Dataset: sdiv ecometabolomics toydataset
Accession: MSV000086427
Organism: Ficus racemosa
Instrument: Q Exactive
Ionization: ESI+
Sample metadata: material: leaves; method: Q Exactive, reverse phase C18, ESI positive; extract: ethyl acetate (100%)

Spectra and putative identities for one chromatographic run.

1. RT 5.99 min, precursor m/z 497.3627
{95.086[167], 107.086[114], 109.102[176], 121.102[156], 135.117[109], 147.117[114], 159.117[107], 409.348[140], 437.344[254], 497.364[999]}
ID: Composition C32H49O4+; not identified further.
Assigned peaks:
- 95.086 = C7H11+
- 107.086 = C8H11+
- 109.102 = C8H13+
- 135.117 = C10H15+
- 147.117 = C11H15+
- 159.117 = C12H15+
- 409.348 = C29H45O+ (C3H4O3 lost)
- 437.344 = C30H45O2+ (C2H4O2 lost)
- 497.364 = precursor

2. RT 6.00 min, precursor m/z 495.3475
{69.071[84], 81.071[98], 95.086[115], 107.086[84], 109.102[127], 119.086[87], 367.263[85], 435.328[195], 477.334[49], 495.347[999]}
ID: Composition C32H47O4+; not identified further.
Assigned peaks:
- 69.071 = C5H9+
- 81.071 = C6H9+
- 95.086 = C7H11+
- 107.086 = C8H11+
- 109.102 = C8H13+
- 119.086 = C9H11+
- 435.328 = C30H43O2+ (C2H4O2 lost)
- 495.347 = precursor

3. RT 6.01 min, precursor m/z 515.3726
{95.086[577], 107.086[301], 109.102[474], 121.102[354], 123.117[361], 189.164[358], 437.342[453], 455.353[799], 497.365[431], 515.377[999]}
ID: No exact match. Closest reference: 2a-Acetoxy-3,22-stictandione, CC(=O)OC1CC2(C)C(CCC3(C)C2CCC2C4(C)CCC(C)(C)C(=O)C4CCC23C)C(C)(C)C1=O ([M+H]+ 499.3782), shifted by +15.9949 (+O). (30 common, 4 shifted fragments) Ion C32H51O5+, neutral C32H50O5. Most simply an extra oxygen (hydroxylated or oxidized form), position undetermined. The scaffold is a hypothesis.
Assigned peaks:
- 95.086 = C7H11+
- 107.086 = C8H11+
- 109.102 = C8H13+
- 123.117 = C9H15+
- 189.164 = C14H21+
- 437.342 = C30H45O2+ (C2H6O3 lost)
- 455.353 = C30H47O3+ (C2H4O2 lost)
- 515.377 = precursor

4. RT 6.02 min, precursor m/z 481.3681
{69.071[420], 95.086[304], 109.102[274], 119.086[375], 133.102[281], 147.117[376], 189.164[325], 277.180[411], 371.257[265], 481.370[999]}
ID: Composition C32H49O3+; not identified further. May be an in-source fragment.
Assigned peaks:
- 69.071 = C5H9+
- 95.086 = C7H11+
- 109.102 = C8H13+
- 119.086 = C9H11+
- 147.117 = C11H15+
- 189.164 = C14H21+
- 277.180 = C17H25O3+
- 481.370 = precursor

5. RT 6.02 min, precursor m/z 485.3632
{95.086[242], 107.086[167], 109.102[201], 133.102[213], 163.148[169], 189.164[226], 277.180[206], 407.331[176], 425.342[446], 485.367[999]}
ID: Level 3: related to the [M+H]+ ion of 2a-Acetoxy-3,22-stictandione, CC(=O)OC1CC2(C)C(CCC3(C)C2CCC2C4(C)CCC(C)(C)C(=O)C4CCC23C)C(C)(C)C1=O, with -CH2 (-14.0157 Da). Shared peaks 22, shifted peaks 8. Formula C31H48O4, [M+H]+. The formula is firmer than the structure.
Assigned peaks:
- 95.086 = C7H11+
- 107.086 = C8H11+
- 109.102 = C8H13+
- 163.148 = C12H19+
- 189.164 = C14H21+
- 425.342 = C29H45O2+ (C2H4O2 lost)
- 485.367 = precursor

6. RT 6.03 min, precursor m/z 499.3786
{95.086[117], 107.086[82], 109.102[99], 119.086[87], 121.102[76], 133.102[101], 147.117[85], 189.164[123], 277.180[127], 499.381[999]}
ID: Composition C32H51O4+; not identified further. Likely class: Prenol lipids.
Assigned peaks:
- 95.086 = C7H11+
- 107.086 = C8H11+
- 109.102 = C8H13+
- 119.086 = C9H11+
- 147.117 = C11H15+
- 189.164 = C14H21+
- 277.180 = C17H25O3+
- 499.381 = precursor

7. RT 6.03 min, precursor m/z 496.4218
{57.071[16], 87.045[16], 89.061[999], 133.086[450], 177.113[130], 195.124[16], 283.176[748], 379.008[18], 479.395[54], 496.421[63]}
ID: Likely formula C26H54O7 ([M+NH4]+, ion C26H58NO7+). Likely class: Organooxygen compounds.
Candidates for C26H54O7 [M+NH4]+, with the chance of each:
- 3,6,9,12,15,18-Hexaoxadotriacontan-1-ol, CCCCCCCCCCCCCCOCCOCCOCCOCCOCCOCCO 30%
- CCCCCCCCCCCCC(C)OCCOCCOCCOCCOCCOCCO (in silico) 7%
- other 63%
Assigned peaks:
- 283.176 = C12H27O7+
- 496.421 = precursor

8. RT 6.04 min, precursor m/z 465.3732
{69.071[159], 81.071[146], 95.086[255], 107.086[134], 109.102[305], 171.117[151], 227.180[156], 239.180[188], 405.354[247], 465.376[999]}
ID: Composition C32H49O2+; not identified further.
Assigned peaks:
- 69.071 = C5H9+
- 81.071 = C6H9+
- 95.086 = C7H11+
- 107.086 = C8H11+
- 109.102 = C8H13+
- 171.117 = C13H15+
- 227.180 = C17H23+
- 239.180 = C18H23+
- 405.354 = C30H45+ (C2H4O2 lost)
- 465.376 = precursor

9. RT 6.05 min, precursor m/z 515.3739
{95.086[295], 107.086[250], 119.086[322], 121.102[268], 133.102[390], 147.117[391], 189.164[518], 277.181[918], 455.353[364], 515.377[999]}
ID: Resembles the [M+H]+ spectrum of a known compound (CC(=O)OC(C)(C)C1CCC(C)(C2CCC3(C)C2CCC2C4(C)CCC(=O)C(C)(C)C4CCC23C)O1, m/z 501.3938); the precursor differs by +O -H2. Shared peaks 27, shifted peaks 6. So [M+H]+ of C32H50O5. Treat the relationship as a lead only.
Assigned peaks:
- 95.086 = C7H11+
- 107.086 = C8H11+
- 119.086 = C9H11+
- 147.117 = C11H15+
- 189.164 = C14H21+
- 455.353 = C30H47O3+ (C2H4O2 lost)
- 515.377 = precursor

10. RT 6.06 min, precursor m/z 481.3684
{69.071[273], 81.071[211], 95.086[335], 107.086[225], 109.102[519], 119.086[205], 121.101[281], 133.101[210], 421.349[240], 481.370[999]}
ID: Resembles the [M+H-H2O]+ spectrum of methyl betulonate (C=C(C)C1CCC2(C(=O)OC)CCC3(C)C(CCC4C5(C)CCC(=O)C(C)(C)C5CCC43C)C12, m/z 451.3571); the precursor differs by +CH2O. 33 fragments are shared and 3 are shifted. That gives C32H49O3+. The scaffold is a hypothesis.
Assigned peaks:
- 69.071 = C5H9+
- 81.071 = C6H9+
- 95.086 = C7H11+
- 107.086 = C8H11+
- 109.102 = C8H13+
- 119.086 = C9H11+
- 421.349 = C30H45O+ (C2H4O2 lost)
- 481.370 = precursor

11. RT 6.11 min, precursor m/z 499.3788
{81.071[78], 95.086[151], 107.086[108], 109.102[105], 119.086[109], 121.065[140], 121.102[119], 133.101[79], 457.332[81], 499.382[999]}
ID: Level 3: related to the [M+H]+ ion of a known compound, CC1(C(=O)O)CCC2(C)CCC3(C)C(=C2C1)CC(=O)C1C2(C)CCC(=O)C(C)(C)C2CCC13C, with +C2H6 (+30.0470 Da). (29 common, 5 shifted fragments) Formula C32H50O4, [M+H]+. Treat the relationship as a lead only.
Assigned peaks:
- 81.071 = C6H9+
- 95.086 = C7H11+
- 107.086 = C8H11+
- 109.102 = C8H13+
- 119.086 = C9H11+
- 121.065 = C8H9O+
- 499.382 = precursor

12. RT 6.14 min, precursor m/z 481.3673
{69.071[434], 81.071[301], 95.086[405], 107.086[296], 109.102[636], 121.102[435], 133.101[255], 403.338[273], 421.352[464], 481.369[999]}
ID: Composition C32H49O3+; not identified further. Likely class: Prenol lipids.
Assigned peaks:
- 69.071 = C5H9+
- 81.071 = C6H9+
- 95.086 = C7H11+
- 107.086 = C8H11+
- 109.102 = C8H13+
- 403.338 = C30H43+ (C2H6O3 lost)
- 481.369 = precursor

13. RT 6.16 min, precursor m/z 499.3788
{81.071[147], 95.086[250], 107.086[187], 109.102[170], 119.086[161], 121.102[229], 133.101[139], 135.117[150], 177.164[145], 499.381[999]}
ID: Composition C32H51O4+; not identified further. Likely class: Prenol lipids.
Assigned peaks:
- 81.071 = C6H9+
- 95.086 = C7H11+
- 107.086 = C8H11+
- 109.102 = C8H13+
- 119.086 = C9H11+
- 135.117 = C10H15+
- 177.164 = C13H21+
- 499.381 = precursor

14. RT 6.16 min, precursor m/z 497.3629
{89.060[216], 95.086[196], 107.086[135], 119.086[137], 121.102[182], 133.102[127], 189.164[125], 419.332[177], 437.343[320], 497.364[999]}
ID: Composition C32H49O4+; not identified further.
Assigned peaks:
- 95.086 = C7H11+
- 107.086 = C8H11+
- 119.086 = C9H11+
- 189.164 = C14H21+
- 419.332 = C30H43O+ (C2H6O3 lost)
- 437.343 = C30H45O2+ (C2H4O2 lost)
- 497.364 = precursor

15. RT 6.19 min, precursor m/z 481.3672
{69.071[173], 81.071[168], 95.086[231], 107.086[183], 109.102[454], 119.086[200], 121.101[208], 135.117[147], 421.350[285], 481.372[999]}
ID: Composition C32H49O3+; not identified further. Likely class: Prenol lipids.
Assigned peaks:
- 69.071 = C5H9+
- 81.071 = C6H9+
- 95.086 = C7H11+
- 107.086 = C8H11+
- 109.102 = C8H13+
- 119.086 = C9H11+
- 135.117 = C10H15+
- 481.372 = precursor

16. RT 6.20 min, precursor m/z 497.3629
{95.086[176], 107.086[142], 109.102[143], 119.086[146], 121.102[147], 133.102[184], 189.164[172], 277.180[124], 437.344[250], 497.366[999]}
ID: Composition C32H49O4+; not identified further. Likely class: Prenol lipids.
Assigned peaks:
- 95.086 = C7H11+
- 107.086 = C8H11+
- 109.102 = C8H13+
- 119.086 = C9H11+
- 189.164 = C14H21+
- 277.180 = C17H25O3+
- 437.344 = C30H45O2+ (C2H4O2 lost)
- 497.366 = precursor

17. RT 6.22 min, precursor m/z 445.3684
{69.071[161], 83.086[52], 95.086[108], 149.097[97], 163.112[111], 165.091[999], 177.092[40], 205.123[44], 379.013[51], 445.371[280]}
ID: Composition C29H49O3+; not identified further. Likely class: Prenol lipids.
Assigned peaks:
- 69.071 = C5H9+
- 83.086 = C6H11+
- 95.086 = C7H11+
- 149.097 = C10H13O+
- 163.112 = C11H15O+
- 165.091 = C10H13O2+
- 205.123 = C13H17O2+
- 445.371 = precursor

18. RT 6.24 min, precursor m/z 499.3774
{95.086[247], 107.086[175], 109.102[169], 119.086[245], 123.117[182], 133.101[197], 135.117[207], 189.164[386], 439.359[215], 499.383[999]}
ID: Composition C32H51O4+; not identified further. Likely class: Prenol lipids.
Assigned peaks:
- 95.086 = C7H11+
- 107.086 = C8H11+
- 109.102 = C8H13+
- 119.086 = C9H11+
- 123.117 = C9H15+
- 135.117 = C10H15+
- 189.164 = C14H21+
- 439.359 = C30H47O2+ (C2H4O2 lost)
- 499.383 = precursor

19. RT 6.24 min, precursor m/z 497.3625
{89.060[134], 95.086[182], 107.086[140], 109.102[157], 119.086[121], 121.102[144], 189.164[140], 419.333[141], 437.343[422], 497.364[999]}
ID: Composition C32H49O4+; not identified further. Likely class: Prenol lipids.
Assigned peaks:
- 95.086 = C7H11+
- 107.086 = C8H11+
- 109.102 = C8H13+
- 119.086 = C9H11+
- 189.164 = C14H21+
- 419.333 = C30H43O+ (C2H6O3 lost)
- 437.343 = C30H45O2+ (C2H4O2 lost)
- 497.364 = precursor

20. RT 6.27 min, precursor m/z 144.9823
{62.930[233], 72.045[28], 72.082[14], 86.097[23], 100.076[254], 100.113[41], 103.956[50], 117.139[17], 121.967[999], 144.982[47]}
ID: Unassigned.

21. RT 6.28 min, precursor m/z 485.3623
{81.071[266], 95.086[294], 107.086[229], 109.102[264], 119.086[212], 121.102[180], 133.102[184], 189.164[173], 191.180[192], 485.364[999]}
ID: Composition C31H49O4+; not identified further. Likely class: Prenol lipids.
Assigned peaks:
- 81.071 = C6H9+
- 95.086 = C7H11+
- 107.086 = C8H11+
- 109.102 = C8H13+
- 119.086 = C9H11+
- 189.164 = C14H21+
- 191.180 = C14H23+
- 485.364 = precursor

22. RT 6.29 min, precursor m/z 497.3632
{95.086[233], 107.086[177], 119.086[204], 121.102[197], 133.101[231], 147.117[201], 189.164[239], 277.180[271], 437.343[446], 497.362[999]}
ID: Composition C32H49O4+; not identified further. Likely class: Prenol lipids.
Assigned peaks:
- 95.086 = C7H11+
- 107.086 = C8H11+
- 119.086 = C9H11+
- 147.117 = C11H15+
- 189.164 = C14H21+
- 437.343 = C30H45O2+ (C2H4O2 lost)
- 497.362 = precursor

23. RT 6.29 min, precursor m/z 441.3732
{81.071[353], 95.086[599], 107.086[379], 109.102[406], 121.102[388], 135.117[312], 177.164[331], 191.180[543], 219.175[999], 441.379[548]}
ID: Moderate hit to 22-Hydoxy-2-hopen-1-one, CC(C)(O)C1CCC2(C)C1CCC1(C)C2CCC2C3(C)C(=O)C=CC(C)(C)C3CCC21C; C30H48O2 as [M+H]+. The formula is firmer than the structure.
Assigned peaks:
- 81.071 = C6H9+
- 95.086 = C7H11+
- 107.086 = C8H11+
- 109.102 = C8H13+
- 135.117 = C10H15+
- 177.164 = C13H21+
- 191.180 = C14H23+
- 219.175 = C15H23O+
- 441.379 = precursor

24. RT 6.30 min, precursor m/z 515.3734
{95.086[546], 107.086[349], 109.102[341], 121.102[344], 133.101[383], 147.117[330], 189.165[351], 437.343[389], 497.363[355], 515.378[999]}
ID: Likely formula C32H50O5 ([M+H]+, ion C32H51O5+). Likely class: Prenol lipids.
Assigned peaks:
- 95.086 = C7H11+
- 107.086 = C8H11+
- 109.102 = C8H13+
- 147.117 = C11H15+
- 189.165 = C14H21+
- 437.343 = C30H45O2+ (C2H6O3 lost)
- 515.378 = precursor

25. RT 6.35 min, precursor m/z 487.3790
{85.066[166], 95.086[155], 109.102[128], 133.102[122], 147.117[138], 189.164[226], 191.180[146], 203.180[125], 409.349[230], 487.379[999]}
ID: Composition C31H51O4+; not identified further.
Assigned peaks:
- 85.066 = C5H9O+
- 95.086 = C7H11+
- 109.102 = C8H13+
- 147.117 = C11H15+
- 189.164 = C14H21+
- 191.180 = C14H23+
- 203.180 = C15H23+
- 409.349 = C29H45O+ (C2H6O3 lost)
- 487.379 = precursor

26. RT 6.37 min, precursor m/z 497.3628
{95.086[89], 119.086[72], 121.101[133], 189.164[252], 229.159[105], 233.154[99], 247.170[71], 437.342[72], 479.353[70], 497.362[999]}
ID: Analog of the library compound (COC(=O)C1(C)CCC2(C)CCC3(C)C(=C2C1)CC(=O)C1C2(C)CCC(=O)C(C)(C)C2CCC13C); mass difference +14.0157, +CH2. 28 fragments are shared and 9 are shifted. Formula C32H48O4, [M+H]+. Suggests one more CH2 (methylated form or homolog). The formula is firmer than the structure.
Assigned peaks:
- 95.086 = C7H11+
- 119.086 = C9H11+
- 189.164 = C14H21+
- 229.159 = C16H21O+
- 233.154 = C15H21O2+
- 247.170 = C16H23O2+
- 479.353 = C32H47O3+ (H2O lost)
- 497.362 = precursor

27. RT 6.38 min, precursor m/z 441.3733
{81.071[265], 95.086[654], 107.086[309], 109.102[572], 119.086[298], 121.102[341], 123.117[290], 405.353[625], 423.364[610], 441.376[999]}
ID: Composition C30H49O2+; not identified further. Likely class: Prenol lipids.
Assigned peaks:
- 81.071 = C6H9+
- 95.086 = C7H11+
- 107.086 = C8H11+
- 109.102 = C8H13+
- 119.086 = C9H11+
- 123.117 = C9H15+
- 405.353 = C30H45+ (2 H2O lost)
- 423.364 = C30H47O+ (H2O lost)
- 441.376 = precursor

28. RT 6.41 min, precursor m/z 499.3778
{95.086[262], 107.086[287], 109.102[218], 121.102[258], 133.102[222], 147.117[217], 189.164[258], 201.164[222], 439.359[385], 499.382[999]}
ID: Composition C32H51O4+; not identified further. Likely class: Prenol lipids.
Assigned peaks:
- 95.086 = C7H11+
- 107.086 = C8H11+
- 109.102 = C8H13+
- 147.117 = C11H15+
- 189.164 = C14H21+
- 201.164 = C15H21+
- 439.359 = C30H47O2+ (C2H4O2 lost)
- 499.382 = precursor

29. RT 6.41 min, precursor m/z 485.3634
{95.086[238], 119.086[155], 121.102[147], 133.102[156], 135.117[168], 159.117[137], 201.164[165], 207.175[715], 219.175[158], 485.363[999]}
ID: Composition C31H49O4+; not identified further. Likely class: Prenol lipids.
Assigned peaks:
- 95.086 = C7H11+
- 119.086 = C9H11+
- 135.117 = C10H15+
- 159.117 = C12H15+
- 201.164 = C15H21+
- 207.175 = C14H23O+
- 219.175 = C15H23O+
- 485.363 = precursor

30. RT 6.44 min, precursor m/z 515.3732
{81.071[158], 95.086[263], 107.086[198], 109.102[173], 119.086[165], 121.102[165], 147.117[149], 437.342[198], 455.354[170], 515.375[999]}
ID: Composition C32H51O5+; not identified further. Likely class: Prenol lipids.
Assigned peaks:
- 81.071 = C6H9+
- 95.086 = C7H11+
- 107.086 = C8H11+
- 109.102 = C8H13+
- 119.086 = C9H11+
- 147.117 = C11H15+
- 437.342 = C30H45O2+ (C2H6O3 lost)
- 455.354 = C30H47O3+ (C2H4O2 lost)
- 515.375 = precursor

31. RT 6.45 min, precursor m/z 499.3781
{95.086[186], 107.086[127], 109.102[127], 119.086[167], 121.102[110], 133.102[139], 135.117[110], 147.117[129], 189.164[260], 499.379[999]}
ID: Composition C32H51O4+; not identified further. Likely class: Prenol lipids.
Assigned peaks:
- 95.086 = C7H11+
- 107.086 = C8H11+
- 109.102 = C8H13+
- 119.086 = C9H11+
- 135.117 = C10H15+
- 147.117 = C11H15+
- 189.164 = C14H21+
- 499.379 = precursor

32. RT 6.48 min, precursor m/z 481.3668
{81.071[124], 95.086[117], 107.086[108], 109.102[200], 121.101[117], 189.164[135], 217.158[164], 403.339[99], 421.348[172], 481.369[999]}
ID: Composition C32H49O3+; not identified further.
Assigned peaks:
- 81.071 = C6H9+
- 95.086 = C7H11+
- 107.086 = C8H11+
- 109.102 = C8H13+
- 189.164 = C14H21+
- 403.339 = C30H43+ (C2H6O3 lost)
- 421.348 = C30H45O+ (C2H4O2 lost)
- 481.369 = precursor

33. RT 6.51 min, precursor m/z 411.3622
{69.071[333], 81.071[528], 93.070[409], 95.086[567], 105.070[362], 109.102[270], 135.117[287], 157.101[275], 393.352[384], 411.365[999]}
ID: Composition C29H47O+; not identified further.
Assigned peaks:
- 69.071 = C5H9+
- 81.071 = C6H9+
- 93.070 = C7H9+
- 95.086 = C7H11+
- 105.070 = C8H9+
- 109.102 = C8H13+
- 135.117 = C10H15+
- 157.101 = C12H13+
- 393.352 = C29H45+ (H2O lost)
- 411.365 = precursor

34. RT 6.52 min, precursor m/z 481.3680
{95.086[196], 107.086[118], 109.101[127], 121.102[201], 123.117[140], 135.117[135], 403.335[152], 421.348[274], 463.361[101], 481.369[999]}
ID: Level 3: related to the [M+H]+ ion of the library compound, C=C(C)C1CCC2(COC(C)=O)CCC3(C)C(CCC4C5(C)CCC(=O)C(C)(C)C5CCC43C)C12, with -H2 (-2.0157 Da). 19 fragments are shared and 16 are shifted. Formula C32H48O3, [M+H]+. Likely change: two fewer hydrogens (one more ring or double bond). Treat the relationship as a lead only.
Assigned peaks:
- 95.086 = C7H11+
- 107.086 = C8H11+
- 109.101 = C8H13+
- 123.117 = C9H15+
- 135.117 = C10H15+
- 421.348 = C30H45O+ (C2H4O2 lost)
- 463.361 = C32H47O2+ (H2O lost)
- 481.369 = precursor

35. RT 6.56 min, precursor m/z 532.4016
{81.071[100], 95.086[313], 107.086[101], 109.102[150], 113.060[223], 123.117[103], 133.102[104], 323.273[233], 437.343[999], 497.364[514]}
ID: Likely formula C32H50O5 ([M+NH4]+, ion C32H54NO5+).
Assigned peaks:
- 81.071 = C6H9+
- 95.086 = C7H11+
- 107.086 = C8H11+
- 109.102 = C8H13+
- 113.060 = C6H9O2+
- 123.117 = C9H15+
- 437.343 = C30H45O2+ (C2H9NO3 lost)
- 497.364 = C32H49O4+ (H2O + NH3 lost)

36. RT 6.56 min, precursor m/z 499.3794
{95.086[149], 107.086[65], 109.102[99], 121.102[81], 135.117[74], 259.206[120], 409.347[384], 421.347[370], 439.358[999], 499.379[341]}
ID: Composition C32H51O4+; not identified further. Likely class: Prenol lipids.
Assigned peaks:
- 95.086 = C7H11+
- 107.086 = C8H11+
- 109.102 = C8H13+
- 135.117 = C10H15+
- 259.206 = C18H27O+
- 409.347 = C29H45O+ (C3H6O3 lost)
- 421.347 = C30H45O+ (C2H6O3 lost)
- 439.358 = C30H47O2+ (C2H4O2 lost)
- 499.379 = precursor

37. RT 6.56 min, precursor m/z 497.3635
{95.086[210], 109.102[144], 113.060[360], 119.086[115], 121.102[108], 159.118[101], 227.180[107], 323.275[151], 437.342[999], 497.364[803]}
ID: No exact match. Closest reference: methyl betulonate, C=C(C)C1CCC2(C(=O)OC)CCC3(C)C(CCC4C5(C)CCC(=O)C(C)(C)C5CCC43C)C12 ([M+H-H2O]+ 451.3571), shifted by +46.0055 (+CH2O2). 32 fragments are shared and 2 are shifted. Ion formula C32H49O4+. The formula is firmer than the structure. Possibly an in-source product of 35.
Assigned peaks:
- 95.086 = C7H11+
- 109.102 = C8H13+
- 113.060 = C6H9O2+
- 119.086 = C9H11+
- 159.118 = C12H15+
- 437.342 = C30H45O2+ (C2H4O2 lost)
- 497.364 = precursor

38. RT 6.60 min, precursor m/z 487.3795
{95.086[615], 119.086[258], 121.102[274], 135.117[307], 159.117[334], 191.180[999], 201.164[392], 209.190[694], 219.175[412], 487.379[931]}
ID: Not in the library, but it fragments like 4,5,9,9,13,20,20-heptamethyl-24-oxahexacyclo[17.3.2.0<1,18>.0<4,17>.0<5,14>.0< 8,13>]tetracos-10-yl acetate (CC(=O)OC1CCC2(C)C(CCC3(C)C2CCC2C4C5OCC4(CCC5(C)C)CCC23C)C1(C)C) offset by +1.9793 = +O -CH2. (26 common, 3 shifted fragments) Likely C31H50O4, observed as [M+H]+. The formula is firmer than the structure.
Assigned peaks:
- 95.086 = C7H11+
- 119.086 = C9H11+
- 135.117 = C10H15+
- 159.117 = C12H15+
- 191.180 = C14H23+
- 201.164 = C15H21+
- 219.175 = C15H23O+
- 487.379 = precursor
